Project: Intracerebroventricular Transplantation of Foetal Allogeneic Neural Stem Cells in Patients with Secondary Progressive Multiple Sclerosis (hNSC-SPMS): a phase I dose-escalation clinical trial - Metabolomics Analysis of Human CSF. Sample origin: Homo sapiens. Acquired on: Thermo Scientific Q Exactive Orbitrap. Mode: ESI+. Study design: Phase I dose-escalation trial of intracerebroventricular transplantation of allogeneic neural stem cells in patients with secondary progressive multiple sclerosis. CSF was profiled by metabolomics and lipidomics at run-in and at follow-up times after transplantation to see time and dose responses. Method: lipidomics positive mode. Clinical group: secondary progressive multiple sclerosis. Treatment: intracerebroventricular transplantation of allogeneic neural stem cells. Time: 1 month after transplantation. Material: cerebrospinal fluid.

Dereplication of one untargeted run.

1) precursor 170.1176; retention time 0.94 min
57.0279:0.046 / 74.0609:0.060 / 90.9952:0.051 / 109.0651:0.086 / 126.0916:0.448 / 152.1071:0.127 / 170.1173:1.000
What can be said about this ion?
Ion formula C9H16NO2+; adduct and structure open.
Assigned peaks: 170.1173 precursor | 152.1071 C9H14NO+ (loss of H2O) | 126.0916 C7H12NO+ (loss of C2H4O) | 109.0651 C7H9O+ (loss of C2H7NO) | 74.0609 C3H8NO+ (loss of C6H8O)

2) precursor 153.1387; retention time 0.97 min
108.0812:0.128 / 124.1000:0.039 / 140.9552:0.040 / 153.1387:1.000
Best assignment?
Ion formula C9H17N2+; adduct and structure open.
Assigned peaks: 153.1387 precursor | 108.0812 C7H10N+ (loss of C2H7N)

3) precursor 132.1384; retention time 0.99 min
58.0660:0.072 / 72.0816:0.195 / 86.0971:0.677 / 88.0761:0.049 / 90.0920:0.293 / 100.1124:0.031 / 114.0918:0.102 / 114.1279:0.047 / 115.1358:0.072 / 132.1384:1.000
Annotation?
Ion formula C7H18NO+; adduct and structure open. Class: Organonitrogen compounds.
Assigned peaks: 132.1384 precursor | 114.1279 C7H16N+ (loss of H2O) | 100.1124 C6H14N+ (loss of CH4O) | 90.0920 C4H12NO+ (loss of C3H6) | 88.0761 C4H10NO+ (loss of C3H8) | 86.0971 C5H12N+ (loss of C2H6O) | 72.0816 C4H10N+ (loss of C3H8O) | 58.0660 C3H8N+ (loss of C4H10O)

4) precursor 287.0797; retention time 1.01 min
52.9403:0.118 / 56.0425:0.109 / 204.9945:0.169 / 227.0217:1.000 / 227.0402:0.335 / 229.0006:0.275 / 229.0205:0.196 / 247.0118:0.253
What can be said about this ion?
Unknown.

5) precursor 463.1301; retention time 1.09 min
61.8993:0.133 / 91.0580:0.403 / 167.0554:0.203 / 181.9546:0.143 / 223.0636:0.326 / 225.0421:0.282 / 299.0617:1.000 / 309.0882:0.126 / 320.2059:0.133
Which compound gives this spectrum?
Ion formula C23H22F3N2O3S+; adduct and structure open.
Assigned peaks: 299.0617 C16H13NO3S+• | 91.0580 C4H11S+

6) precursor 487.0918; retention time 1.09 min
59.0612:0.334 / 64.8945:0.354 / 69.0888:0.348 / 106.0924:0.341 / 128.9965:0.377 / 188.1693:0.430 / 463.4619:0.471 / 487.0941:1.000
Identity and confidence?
Unknown.

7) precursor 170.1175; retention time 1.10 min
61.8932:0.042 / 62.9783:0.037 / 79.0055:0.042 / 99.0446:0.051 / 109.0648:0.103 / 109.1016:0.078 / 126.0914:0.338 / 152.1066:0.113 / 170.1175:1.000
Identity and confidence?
Ion formula C9H16NO2+; adduct and structure open.
Assigned peaks: 170.1175 precursor | 152.1066 C9H14NO+ (loss of H2O) | 126.0914 C7H12NO+ (loss of C2H4O) | 109.1016 C8H13+ (loss of CH3NO2) | 109.0648 C7H9O+ (loss of C2H7NO) | 99.0446 C5H7O2+ (loss of C4H9N)

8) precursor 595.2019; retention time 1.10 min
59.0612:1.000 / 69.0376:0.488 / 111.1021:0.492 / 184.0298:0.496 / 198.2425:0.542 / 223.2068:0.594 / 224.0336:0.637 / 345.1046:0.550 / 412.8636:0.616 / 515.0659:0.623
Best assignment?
Unknown.

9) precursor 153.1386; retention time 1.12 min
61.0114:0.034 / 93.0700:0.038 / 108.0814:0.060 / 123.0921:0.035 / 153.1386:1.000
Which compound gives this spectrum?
Ion formula C9H17N2+; adduct and structure open.
Assigned peaks: 153.1386 precursor | 123.0921 C7H11N2+ (loss of C2H6) | 108.0814 C7H10N+ (loss of C2H7N) | 93.0700 C7H9+ (loss of C2H8N2)

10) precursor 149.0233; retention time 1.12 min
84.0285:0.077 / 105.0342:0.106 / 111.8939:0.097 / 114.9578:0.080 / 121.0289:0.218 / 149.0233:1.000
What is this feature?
Ion formula C8H5O3+; adduct and structure open.
Assigned peaks: 149.0233 precursor | 121.0289 C7H5O2+ (loss of CO) | 105.0342 C7H5O+ (loss of CO2)

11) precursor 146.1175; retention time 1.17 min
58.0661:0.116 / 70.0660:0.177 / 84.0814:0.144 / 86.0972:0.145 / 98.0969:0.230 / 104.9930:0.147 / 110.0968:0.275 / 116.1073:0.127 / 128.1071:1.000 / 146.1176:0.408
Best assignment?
Ion formula C7H16NO2+; adduct and structure open.
Assigned peaks: 146.1176 precursor | 128.1071 C7H14NO+ (loss of H2O) | 116.1073 C6H14NO+ (loss of CH2O) | 110.0968 C7H12N+ (loss of 2 H2O) | 98.0969 C6H12N+ (loss of CH4O2) | 86.0972 C5H12N+ (loss of C2H4O2) | 84.0814 C5H10N+ (loss of C2H6O2) | 70.0660 C4H8N+ (loss of C3H8O2) | 58.0661 C3H8N+ (loss of C4H8O2)

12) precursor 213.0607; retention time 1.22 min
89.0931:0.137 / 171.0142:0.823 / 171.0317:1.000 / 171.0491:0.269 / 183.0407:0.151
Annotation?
No annotation.

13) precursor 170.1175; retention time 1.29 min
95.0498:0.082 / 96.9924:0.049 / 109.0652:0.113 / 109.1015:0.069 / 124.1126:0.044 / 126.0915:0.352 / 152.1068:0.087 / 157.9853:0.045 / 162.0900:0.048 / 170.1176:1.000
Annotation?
Ion formula C9H16NO2+; adduct and structure open.
Assigned peaks: 170.1176 precursor | 152.1068 C9H14NO+ (loss of H2O) | 126.0915 C7H12NO+ (loss of C2H4O) | 124.1126 C8H14N+ (loss of CH2O2) | 109.1015 C8H13+ (loss of CH3NO2) | 109.0652 C7H9O+ (loss of C2H7NO) | 95.0498 C6H7O+ (loss of C3H9NO)

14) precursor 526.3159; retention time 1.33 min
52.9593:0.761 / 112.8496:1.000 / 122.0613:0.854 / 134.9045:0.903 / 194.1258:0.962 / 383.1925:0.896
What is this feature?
Not annotated.

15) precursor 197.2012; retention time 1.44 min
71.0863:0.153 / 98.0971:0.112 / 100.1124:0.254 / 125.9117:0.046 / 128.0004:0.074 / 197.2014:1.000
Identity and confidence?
Ion formula C12H25N2+; adduct and structure open.
Assigned peaks: 197.2014 precursor | 100.1124 C6H14N+ (loss of C6H11N) | 98.0971 C6H12N+ (loss of C6H13N) | 71.0863 C5H11+ (loss of C7H14N2)
Candidates for C12H26N2O [M+H-H2O]+, with the chance of each: N-(6-aminohexyl)-2,3-dimethylbutanamide, CC(C)C(C)C(=O)NCCCCCCN: 13% | other: 87%

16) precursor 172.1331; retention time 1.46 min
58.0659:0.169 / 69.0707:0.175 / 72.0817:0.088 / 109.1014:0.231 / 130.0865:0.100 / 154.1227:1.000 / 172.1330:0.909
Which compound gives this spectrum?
Ion formula C9H18NO2+; adduct and structure open.
Assigned peaks: 172.1330 precursor | 154.1227 C9H16NO+ (loss of H2O) | 130.0865 C6H12NO2+ (loss of C3H6) | 109.1014 C8H13+ (loss of CH5NO2) | 72.0817 C4H10N+ (loss of C5H8O2) | 69.0707 C5H9+ (loss of C4H9NO2) | 58.0659 C3H8N+ (loss of C6H10O2)

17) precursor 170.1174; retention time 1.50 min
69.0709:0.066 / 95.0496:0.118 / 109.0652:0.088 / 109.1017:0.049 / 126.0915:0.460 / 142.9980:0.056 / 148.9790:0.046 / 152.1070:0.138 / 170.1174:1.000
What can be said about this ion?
Ion formula C9H16NO2+; adduct and structure open.
Assigned peaks: 170.1174 precursor | 152.1070 C9H14NO+ (loss of H2O) | 126.0915 C7H12NO+ (loss of C2H4O) | 109.1017 C8H13+ (loss of CH3NO2) | 109.0652 C7H9O+ (loss of C2H7NO) | 95.0496 C6H7O+ (loss of C3H9NO) | 69.0709 C5H9+ (loss of C4H7NO2)

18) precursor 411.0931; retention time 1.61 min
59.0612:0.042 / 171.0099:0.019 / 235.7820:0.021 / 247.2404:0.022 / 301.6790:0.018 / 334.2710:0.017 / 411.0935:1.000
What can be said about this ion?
Unassigned.

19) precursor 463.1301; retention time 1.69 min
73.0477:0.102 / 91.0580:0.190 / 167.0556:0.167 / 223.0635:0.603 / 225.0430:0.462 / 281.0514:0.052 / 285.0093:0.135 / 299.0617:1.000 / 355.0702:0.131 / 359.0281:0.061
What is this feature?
Best ion formula, uncertain: C23H22F3N2O3S+. Class: Organooxygen compounds.
Assigned peaks: 355.0702 C19H10F3N2O2+ (loss of C4H12OS) | 299.0617 C16H13NO3S+• | 91.0580 C4H11S+

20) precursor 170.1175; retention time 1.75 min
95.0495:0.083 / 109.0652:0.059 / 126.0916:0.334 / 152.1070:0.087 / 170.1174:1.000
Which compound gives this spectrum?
Ion formula C9H16NO2+; adduct and structure open.
Assigned peaks: 170.1174 precursor | 152.1070 C9H14NO+ (loss of H2O) | 126.0916 C7H12NO+ (loss of C2H4O) | 109.0652 C7H9O+ (loss of C2H7NO) | 95.0495 C6H7O+ (loss of C3H9NO)
